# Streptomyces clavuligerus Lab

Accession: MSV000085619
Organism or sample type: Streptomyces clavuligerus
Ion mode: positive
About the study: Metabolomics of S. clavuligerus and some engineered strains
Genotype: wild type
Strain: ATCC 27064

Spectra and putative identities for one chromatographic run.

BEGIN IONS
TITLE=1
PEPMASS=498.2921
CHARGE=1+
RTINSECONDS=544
392.3625 24
383.2287 96 C18H31N4O5+
355.2339 132 C17H31N4O4+
310.2374 31
292.2267 23
270.1448 976 C12H20N3O4+
229.1549 23
228.1342 41 C10H18N3O3+
200.1395 102 C9H18N3O2+
183.1130 46 C9H15N2O2+
156.1021 578 C8H14NO2+
155.1177 35
128.1072 660 C7H14NO+
116.0709 135 C5H10NO2+
109.1016 22
95.0860 34
87.0559 999 C3H7N2O+
86.0970 685 C5H12N+
84.0813 30
81.0705 25
70.0658 114 C4H8N+
70.0295 40 C3H4NO+
END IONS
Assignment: Ion C23H40N5O7+, likely [M+H]+ of C23H39N5O7; structure open. Confidence 0.99.

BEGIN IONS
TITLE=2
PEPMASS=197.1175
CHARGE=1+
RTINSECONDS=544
197.1168 689 C11H17O3+ (precursor)
179.1065 999 C11H15O2+ (H2O lost)
161.0960 356 C11H13O+ (2 H2O lost)
155.0853 52
151.1118 95 C10H15O+ (CH2O2 lost)
137.0961 100 C9H13O+ (C2H4O2 lost)
135.1169 558 C10H15+ (CH2O3 lost)
133.1013 608 C10H13+ (CH2O2 + H2O lost)
123.0554 101
121.0650 56 C8H9O+ (C3H8O2 lost)
119.0857 92 C9H11+ (C2H6O3 lost)
109.1015 82 C8H13+ (C3H4O3 lost)
109.0651 58 C7H9O+ (C4H8O2 lost)
107.0859 577 C8H11+ (C3H6O3 lost)
105.0703 198 C8H9+ (C3H8O3 lost)
95.0860 69 C7H11+
95.0608 59
95.0496 79 C6H7O+
93.0703 200 C7H9+
91.0547 122 C7H7+
81.0705 93 C6H9+
79.0548 54 C6H7+
END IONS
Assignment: C11H16O3, seen as [M+H]+. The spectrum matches Loliolide, CC1(C)CC(O)CC2(C)OC(=O)C=C12 (MSI level 2).

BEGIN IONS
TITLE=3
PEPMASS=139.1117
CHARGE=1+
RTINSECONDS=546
123.1170 181
123.0806 256 C8H11O+ (CH4 lost)
123.0443 57
113.0713 109
113.0600 79
99.0808 722 C6H11O+ (C3H4 lost)
99.0445 69
97.0652 78 C6H9O+ (C3H6 lost)
97.0400 47
95.0860 755 C7H11+ (C2H4O lost)
95.0496 131 C6H7O+ (C3H8 lost)
93.0703 48 C7H9+ (C2H6O lost)
85.0653 98 C5H9O+ (C4H6 lost)
83.0861 52 C6H11+ (C3H4O lost)
83.0497 46 C5H7O+ (C4H8 lost)
81.0705 985 C6H9+ (C3H6O lost)
81.0341 87 C5H5O+ (C4H10 lost)
79.0548 92 C6H7+ (C3H8O lost)
71.0862 999 C5H11+ (C4H4O lost)
71.0498 861 C4H7O+ (C5H8 lost)
71.0135 106
70.0658 72
END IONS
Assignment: The ion is C9H15O+. Confidence 0.99.

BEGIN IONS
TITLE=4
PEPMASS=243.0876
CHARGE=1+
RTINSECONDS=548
243.0878 999 C12H11N4O2+ (precursor)
218.0923 16
216.0768 258 C11H10N3O2+ (HCN lost)
215.0815 14
200.0819 39 C11H10N3O+ (HNCO lost)
198.0662 77 C11H8N3O+ (CH3NO lost)
190.0976 11
187.1885 10
187.1338 11
185.0380 30
183.0223 12
182.1540 9
174.1026 12
172.0869 327 C10H10N3+ (C2HNO2 lost)
170.0716 18 C10H8N3+ (C2H3NO2 lost)
151.0502 16
145.0760 22 C9H9N2+ (C3H2N2O2 lost)
133.1013 10
123.1170 18
91.0547 9
83.0861 12
81.0705 19
END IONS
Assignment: Level 3: C12H10N4O2 | [M+H]+ | lumichrome or isomer | Cc1cc2nc3[nH]c(=O)[nH]c(=O)c3nc2cc1C

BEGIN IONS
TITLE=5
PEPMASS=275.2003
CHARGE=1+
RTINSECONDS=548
275.2007 999 C18H27O2+ (precursor)
257.1900 188 C18H25O+ (H2O lost)
239.1798 118 C18H23+ (2 H2O lost)
173.1324 114 C13H17+
161.1326 84 C12H17+
159.1169 126 C12H15+
149.0963 82 C10H13O+
147.1168 231 C11H15+
145.1012 235 C11H13+
133.1013 278 C10H13+
131.0857 159 C10H11+
121.1014 132 C9H13+
119.0858 282 C9H11+
117.0701 85 C9H9+
109.1016 145 C8H13+
107.0860 158 C8H11+
105.0703 372 C8H9+
95.0860 236 C7H11+
93.0704 170 C7H9+
91.0547 260 C7H7+
81.0705 195 C6H9+
79.0548 137 C6H7+
END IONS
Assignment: The ion is C18H27O2+. Confidence 1.00.

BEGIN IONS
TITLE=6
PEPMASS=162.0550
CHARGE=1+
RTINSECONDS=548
162.0547 486 C9H8NO2+ (precursor)
144.0442 197 C9H6NO+ (H2O lost)
134.0599 84 C8H8NO+ (CO lost)
118.0652 999 C8H8N+ (CO2 lost)
116.0497 125 C8H6N+ (CH2O2 lost)
91.0546 107 C7H7+ (C2HNO2 lost)
END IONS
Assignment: Level 2: Indole-3-carboxylic acid | C9H7NO2 | [M+H]+ | O=C(O)c1c[nH]c2ccccc12

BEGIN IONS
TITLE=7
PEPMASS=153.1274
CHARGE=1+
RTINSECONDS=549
137.0961 175 C9H13O+ (CH4 lost)
137.0598 140
131.9743 141
119.0857 97 C9H11+ (CH6O lost)
113.9639 195
109.1015 690 C8H13+ (C2H4O lost)
109.0651 156 C7H9O+ (C3H8 lost)
99.0809 106 C6H11O+ (C4H6 lost)
99.0445 176
97.0652 383 C6H9O+ (C4H8 lost)
95.0860 999 C7H11+ (C3H6O lost)
95.0497 178 C6H7O+ (C4H10 lost)
93.0704 184 C7H9+ (C3H8O lost)
91.0547 113 C7H7+ (C3H10O lost)
85.0402 329
85.0290 243
81.0705 326 C6H9+ (C4H8O lost)
79.0548 117 C6H7+ (C4H10O lost)
72.9378 169
71.0862 218 C5H11+ (C5H6O lost)
71.0498 299 C4H7O+ (C6H10 lost)
71.0135 305
END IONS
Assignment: The ion is C10H17O+. Confidence 1.00.

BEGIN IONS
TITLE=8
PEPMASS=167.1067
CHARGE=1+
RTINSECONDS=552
154.0624 195
151.1118 140
151.0757 70 C9H11O2+ (CH4 lost)
141.0910 69 C8H13O2+ (C2H2 lost)
133.1012 123
123.1170 608 C9H15+ (CO2 lost)
123.0806 354 C8H11O+ (C2H4O lost)
109.1015 271 C8H13+ (C2H2O2 lost)
109.0651 200 C7H9O+ (C3H6O lost)
107.0859 85 C8H11+ (C2H4O2 lost)
105.0702 158 C8H9+ (C2H6O2 lost)
99.0809 43 C6H11O+ (C4H4O lost)
99.0445 89 C5H7O2+ (C5H8 lost)
95.0860 793 C7H11+ (C3H4O2 lost)
95.0496 49 C6H7O+ (C4H8O lost)
93.0704 102 C7H9+ (C3H6O2 lost)
91.0547 72 C7H7+ (C3H8O2 lost)
85.0653 77 C5H9O+ (C5H6O lost)
83.0497 43 C5H7O+ (C5H8O lost)
81.0705 999 C6H9+ (C4H6O2 lost)
79.0548 133 C6H7+ (C4H8O2 lost)
71.0498 79 C4H7O+ (C6H8O lost)
END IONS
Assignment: The ion is C10H15O2+. Confidence 0.99.

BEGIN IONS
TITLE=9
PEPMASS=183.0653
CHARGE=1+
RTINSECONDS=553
183.0653 909 C9H11O4+ (precursor)
155.0703 999 C8H11O3+ (CO lost)
154.0625 150 C8H10O3+•
139.0390 215 C7H7O3+ (C2H4O lost)
138.1360 110
137.1324 38
137.0598 289 C8H9O2+ (CH2O2 lost)
127.0755 46 C7H11O2+ (C2O2 lost)
127.0392 89 C6H7O3+ (C3H4O lost)
126.0677 97
123.0806 36
113.0792 42
111.0444 266 C6H7O2+ (C3H4O2 lost)
110.1048 70
109.1016 53
109.0651 124 C7H9O+ (C2H2O3 lost)
95.0860 52 C7H11+ (C2O4 lost)
83.0498 463 C5H7O+
83.0134 303 C4H3O2+
81.0705 133 C6H9+
79.0549 41 C6H7+
71.0134 85 C3H3O2+
END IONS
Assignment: Ion C9H11O4+, likely [M+H]+ of C9H10O4; structure open. Confidence 0.95.

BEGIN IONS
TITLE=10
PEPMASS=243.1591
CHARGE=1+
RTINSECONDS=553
243.1590 389 C13H23O4+ (precursor)
225.1677 153
215.1027 208
201.2045 108
187.1330 531 C10H19O3+ (C3H4O lost)
185.0379 334
183.0223 135
182.1540 202
151.1118 109 C10H15O+ (C3H8O3 lost)
151.0503 237
133.1013 406 C10H13+
123.1170 999 C9H15+
111.0807 97 C7H11O+
109.1015 147 C8H13+
105.0703 135 C8H9+
98.0605 125
95.0860 155 C7H11+
93.0704 213 C7H9+
91.0547 110 C7H7+
83.0861 390 C6H11+
81.0705 742 C6H9+
71.0498 145 C4H7O+
END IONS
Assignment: Ion C13H23O4+, likely [M+H]+ of C13H22O4; structure open. Confidence 0.90.

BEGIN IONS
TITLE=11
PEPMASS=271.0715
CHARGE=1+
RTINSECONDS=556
271.0715 309 C14H11N2O4+ (precursor)
253.0608 999 C14H9N2O3+ (H2O lost)
227.0815 124 C13H11N2O2+ (CO2 lost)
225.0660 470 C13H9N2O2+ (CH2O2 lost)
215.0696 23
209.0710 195 C13H9N2O+ (CH2O3 lost)
199.0867 114 C12H11N2O+ (C2O3 lost)
197.0711 615 C12H9N2O+ (C2H2O3 lost)
184.0631 41
183.0553 28
182.0601 28
151.1119 49
133.1013 79
109.1002 55
107.0846 30
105.0689 33
91.0534 31
81.0691 34
END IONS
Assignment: Ion C14H11N2O4+, likely [M+H]+ of C14H10N2O4; structure open. Confidence 0.86.

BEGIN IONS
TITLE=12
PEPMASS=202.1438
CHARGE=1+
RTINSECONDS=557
171.1015 29
170.1176 999 C9H16NO2+ (CH4O lost)
160.1205 62
157.1222 21
156.1020 49 C8H14NO2+ (C2H6O lost)
153.0911 218 C9H13O2+ (CH7NO lost)
152.1070 78 C9H14NO+ (CH6O2 lost)
146.1046 55
145.1010 22
142.1227 203 C8H16NO+ (C2H4O2 lost)
135.0806 265 C9H11O+ (CH9NO2 lost)
125.0963 597 C8H13O+ (C2H7NO2 lost)
124.1123 135 C8H14N+ (C2H6O3 lost)
109.1015 33
107.0859 375 C8H11+ (C2H9NO3 lost)
100.1125 60 C6H14N+
97.1017 496 C7H13+
93.0704 73 C7H9+
86.0606 33
83.0861 208 C6H11+
81.0705 59 C6H9+
79.0549 134 C6H7+
END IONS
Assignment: Ion C10H20NO3+, likely [M+H]+ of C10H19NO3; structure open. Confidence 0.99.
Structure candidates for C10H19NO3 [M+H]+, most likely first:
- methyl 9-amino-9-oxononanoate, COC(=O)CCCCCCCC(N)=O: 42%
- 10-amino-10-oxodecanoic acid, NC(=O)CCCCCCCCC(=O)O: 3%
- 8-amino-3,6-dimethyl-8-oxooctanoic acid, CC(CCC(C)CC(=O)O)CC(N)=O: 3%
- other: 52%

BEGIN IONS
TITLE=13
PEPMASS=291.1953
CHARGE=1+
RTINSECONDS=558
275.2005 999
257.1901 245
163.1118 276 C11H15O+
151.1118 673 C10H15O+
149.0961 232 C10H13O+
147.1168 225 C11H15+
145.1012 383 C11H13+
137.0961 229 C9H13O+
135.1170 227 C10H15+
133.1013 323 C10H13+
131.0857 327 C10H11+
121.1014 333 C9H13+
119.0858 385 C9H11+
109.1016 433 C8H13+
107.0859 459 C8H11+
105.0703 393 C8H9+
95.0860 868 C7H11+
95.0497 423 C6H7O+
93.0704 590 C7H9+
91.0548 418 C7H7+
81.0705 573 C6H9+
79.0549 411 C6H7+
END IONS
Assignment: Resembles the [M+H-2H2O]+ spectrum of FA 18:2;O3 (m/z 293.2111); the precursor differs by -H2. (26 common, 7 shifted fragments) Ion formula C18H27O3+. The scaffold is a hypothesis.

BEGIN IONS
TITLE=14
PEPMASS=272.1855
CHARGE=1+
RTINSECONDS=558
256.1516 396
179.1337 774
178.1310 324
177.1274 539 C12H17O+ (C2H9NO3 lost)
157.0067 326
149.1326 279 C11H17+
134.1046 316
133.1013 323 C10H13+
123.1081 318
122.1048 703
121.1014 999 C9H13+
109.1015 289 C8H13+
107.0859 487 C8H11+
106.0866 330
95.0860 585 C7H11+
93.0704 495 C7H9+
88.0762 611
86.0970 287
85.0654 280 C5H9O+
81.0705 417 C6H9+
71.0498 334 C4H7O+
70.0658 502
END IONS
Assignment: The ion is C14H26NO4+. Confidence 0.97.

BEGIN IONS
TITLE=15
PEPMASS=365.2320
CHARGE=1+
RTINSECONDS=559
365.2323 999 C21H33O5+ (precursor)
347.2217 350 C21H31O4+ (H2O lost)
319.2095 383
291.1953 323 C18H27O3+ (C3H6O2 lost)
273.1848 936 C18H25O2+ (C3H8O3 lost)
255.1747 438 C18H23O+
237.1638 322 C18H21+
161.0961 287 C11H13O+
147.1168 328 C11H15+
145.1012 358 C11H13+
133.1012 403 C10H13+
131.0856 343 C10H11+
121.1014 369 C9H13+
119.0858 465 C9H11+
109.1015 327 C8H13+
107.0859 609 C8H11+
105.0703 474 C8H9+
95.0860 719 C7H11+
93.0704 593 C7H9+
91.0547 472 C7H7+
81.0705 608 C6H9+
79.0548 452 C6H7+
END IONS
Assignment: The ion is C21H33O5+. Confidence 1.00.

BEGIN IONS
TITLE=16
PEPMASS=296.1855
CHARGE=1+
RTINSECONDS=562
296.1856 390 C16H26NO4+ (precursor)
278.1750 77 C16H24NO3+ (H2O lost)
268.1908 344 C15H26NO3+ (CO lost)
250.1802 652 C15H24NO2+ (CH2O2 lost)
184.0971 90 C9H14NO3+
182.1177 106 C10H16NO2+
179.1431 79 C12H19O+
168.1747 184 C11H22N+
161.1326 113 C12H17+
151.1482 940 C11H19+
137.0962 80 C9H13O+
123.1170 229 C9H15+
119.0859 64 C9H11+
118.0502 148 C4H8NO3+
113.0601 257 C6H9O2+
109.1016 638 C8H13+
100.0398 511 C4H6NO2+
95.0861 999 C7H11+
95.0497 171 C6H7O+
84.0814 270 C5H10N+
83.0862 114 C6H11+
81.0705 479 C6H9+
END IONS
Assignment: The ion is C16H26NO4+. Confidence 0.99.

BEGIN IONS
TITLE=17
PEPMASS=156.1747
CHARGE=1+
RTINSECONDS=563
156.1748 999 C10H22N+ (precursor)
97.1016 209 C7H13+ (C3H9N lost)
86.0606 41
83.0861 561 C6H11+ (C4H11N lost)
71.0862 34 C5H11+ (C5H11N lost)
END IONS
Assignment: The ion is C10H22N+. Confidence 1.00.

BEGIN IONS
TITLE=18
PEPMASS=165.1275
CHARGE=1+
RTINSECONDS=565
149.1327 93
149.0961 437 C10H13O+ (CH4 lost)
149.0598 415
139.1118 130 C9H15O+ (C2H2 lost)
131.0856 141 C10H11+ (CH6O lost)
125.0599 89
123.1169 228 C9H15+ (C2H2O lost)
121.1013 657 C9H13+ (C2H4O lost)
121.0844 163
121.0652 146 C8H9O+ (C3H8 lost)
109.1015 103 C8H13+ (C3H4O lost)
109.0651 138 C7H9O+ (C4H8 lost)
107.0859 999 C8H11+ (C3H6O lost)
107.0495 135 C7H7O+ (C4H10 lost)
105.0703 147 C8H9+ (C3H8O lost)
97.0652 146 C6H9O+ (C5H8 lost)
95.0860 167 C7H11+ (C4H6O lost)
93.0704 441 C7H9+ (C4H8O lost)
91.0547 119 C7H7+ (C4H10O lost)
83.0498 102 C5H7O+ (C6H10 lost)
81.0705 326 C6H9+ (C5H8O lost)
79.0549 323 C6H7+ (C5H10O lost)
END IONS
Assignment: The ion is C11H17O+. Confidence 1.00.

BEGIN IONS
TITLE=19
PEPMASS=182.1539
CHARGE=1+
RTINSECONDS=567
182.1540 436 C11H20NO+ (precursor)
165.1274 390 C11H17O+ (NH3 lost)
147.1168 446 C11H15+ (H2O + NH3 lost)
137.1325 224 C10H17+ (CH3NO lost)
126.0915 186 C7H12NO+ (C4H8 lost)
123.1170 999 C9H15+ (C2H5NO lost)
123.0807 151 C8H11O+ (C3H9N lost)
121.1014 282 C9H13+ (C2H7NO lost)
119.0857 124 C9H11+ (C2H9NO lost)
114.0916 817 C6H12NO+ (C5H8 lost)
112.0760 95 C6H10NO+ (C5H10 lost)
109.1015 199 C8H13+ (C3H7NO lost)
109.0651 146 C7H9O+ (C4H11N lost)
107.0859 402 C8H11+ (C3H9NO lost)
105.0703 184 C8H9+ (C3H11NO lost)
100.0761 249 C5H10NO+ (C6H10 lost)
98.0605 258 C5H8NO+ (C6H12 lost)
97.0652 194 C6H9O+ (C5H11N lost)
95.0860 400 C7H11+ (C4H9NO lost)
84.0813 152 C5H10N+ (C6H10O lost)
83.0861 158 C6H11+ (C5H9NO lost)
81.0705 633 C6H9+
END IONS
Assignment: The ion is C11H20NO+. Confidence 0.99.

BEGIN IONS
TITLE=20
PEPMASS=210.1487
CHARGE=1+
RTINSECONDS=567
210.1489 999 C12H20NO2+ (precursor)
193.1224 858 C12H17O2+ (NH3 lost)
192.1383 80 C12H18NO+ (H2O lost)
182.1541 484 C11H20NO+ (CO lost)
175.1118 142 C12H15O+ (H2O + NH3 lost)
165.1275 314 C11H17O+ (CH3NO lost)
164.1435 165 C11H18N+ (CH2O2 lost)
147.1168 338 C11H15+ (CH5NO2 lost)
137.1325 345 C10H17+ (C2H3NO2 lost)
123.1170 192 C9H15+ (C3H5NO2 lost)
121.1014 136 C9H13+ (C3H7NO2 lost)
119.0858 113 C9H11+ (C3H9NO2 lost)
114.0916 197 C6H12NO+ (C6H8O lost)
109.1015 829 C8H13+
107.0859 384 C8H11+
105.0703 118 C8H9+
100.0398 649 C4H6NO2+
95.0860 265 C7H11+
93.0704 132 C7H9+
85.0290 104 C4H5O2+
83.0134 336 C4H3O2+
81.0705 231 C6H9+
END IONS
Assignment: The ion is C12H20NO2+. Confidence 0.93.

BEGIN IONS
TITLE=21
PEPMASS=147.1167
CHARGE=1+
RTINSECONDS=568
147.1169 999 C11H15+ (precursor)
145.1012 57
132.0934 17
119.0858 796 C9H11+ (C2H4 lost)
117.0702 31
107.0859 34 C8H11+ (C3H4 lost)
105.0703 611 C8H9+ (C3H6 lost)
93.0705 19
91.0548 152 C7H7+ (C4H8 lost)
79.0549 30
END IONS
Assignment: The ion is C11H15+. Confidence 1.00.

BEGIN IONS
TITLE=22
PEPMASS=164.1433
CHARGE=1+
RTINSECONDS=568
164.1435 999 C11H18N+ (precursor)
147.1169 182 C11H15+ (NH3 lost)
136.1122 21
123.1170 23
122.0966 52 C8H12N+ (C3H6 lost)
121.1015 20
119.0858 102 C9H11+ (C2H7N lost)
109.1015 980 C8H13+ (C3H5N lost)
108.0812 45 C7H10N+ (C4H8 lost)
107.0859 298 C8H11+ (C3H7N lost)
105.0703 87 C8H9+ (C3H9N lost)
95.0861 27
91.0547 31
81.0705 45 C6H9+ (C5H9N lost)
70.0658 22
END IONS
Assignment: The ion is C11H18N+. Confidence 0.99.

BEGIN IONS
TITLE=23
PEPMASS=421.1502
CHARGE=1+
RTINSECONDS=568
421.1502 131 C22H21N4O5+ (precursor)
247.1077 999 C13H15N2O3+ (*C1C(=O)N(C)C(=Cc2cccc(O)c2)C(=O)N1C)
246.0998 31
245.0919 29 C13H13N2O3+ (*C1C(=O)N(C)C(=Cc2cccc(O)c2)C(=O)N1C)
219.1128 590 C12H15N2O2+
217.0972 46 C12H13N2O2+
204.0895 30
191.1179 116 C11H15N2O+
188.0707 417 C11H10NO2+
176.0707 99 C10H10NO2+
175.0503 50 C9H7N2O2+ (*Cc1c[nH]c2cccc([N+](=O)[O-])c12)
160.0757 157 C10H10NO+
150.0914 155 C9H12NO+
148.0757 41 C9H10NO+
130.0653 120 C9H8N+ indolylmethyl (quinolinium)
112.0634 38
107.0494 27 C7H7O+
104.0499 21 C7H6N+
END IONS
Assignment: C22H20N4O5, [M+H]+, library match (level 2). SMILES CN1C(=O)C(Cc2c[nH]c3cccc([N+](=O)[O-])c23)N(C)C(=O)C1=Cc1cccc(O)c1

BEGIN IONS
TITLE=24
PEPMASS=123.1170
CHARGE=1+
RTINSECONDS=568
123.1170 512 C9H15+ (precursor)
95.0860 185 C7H11+ (C2H4 lost)
81.0705 999 C6H9+ (C3H6 lost)
79.0549 105 C6H7+ (C3H8 lost)
END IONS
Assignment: The ion is C9H15+. Confidence 1.00.

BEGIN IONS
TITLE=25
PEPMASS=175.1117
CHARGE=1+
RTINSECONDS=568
175.1118 999 C12H15O+ (precursor)
160.0883 158 C11H12O+•
157.1013 353 C12H13+ (H2O lost)
147.1169 530 C11H15+ (CO lost)
147.0807 68 C10H11O+ (C2H4 lost)
146.0727 30
145.1013 58 C11H13+ (CH2O lost)
145.0650 35 C10H9O+ (C2H6 lost)
142.0778 236 C11H10+•
133.1013 199 C10H13+ (C2H2O lost)
133.0651 58 C9H9O+ (C3H6 lost)
131.0858 56 C10H11+ (C2H4O lost)
129.0700 67 C10H9+ (C2H6O lost)
121.1015 52 C9H13+ (C3H2O lost)
121.0652 37 C8H9O+ (C4H6 lost)
119.0858 644 C9H11+ (C3H4O lost)
117.0702 44 C9H9+ (C3H6O lost)
107.0859 52 C8H11+ (C4H4O lost)
105.0703 493 C8H9+ (C4H6O lost)
93.0704 74 C7H9+ (C5H6O lost)
91.0547 151 C7H7+ (C5H8O lost)
79.0549 44 C6H7+ (C6H8O lost)
END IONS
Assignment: The ion is C12H15O+. Confidence 1.00.
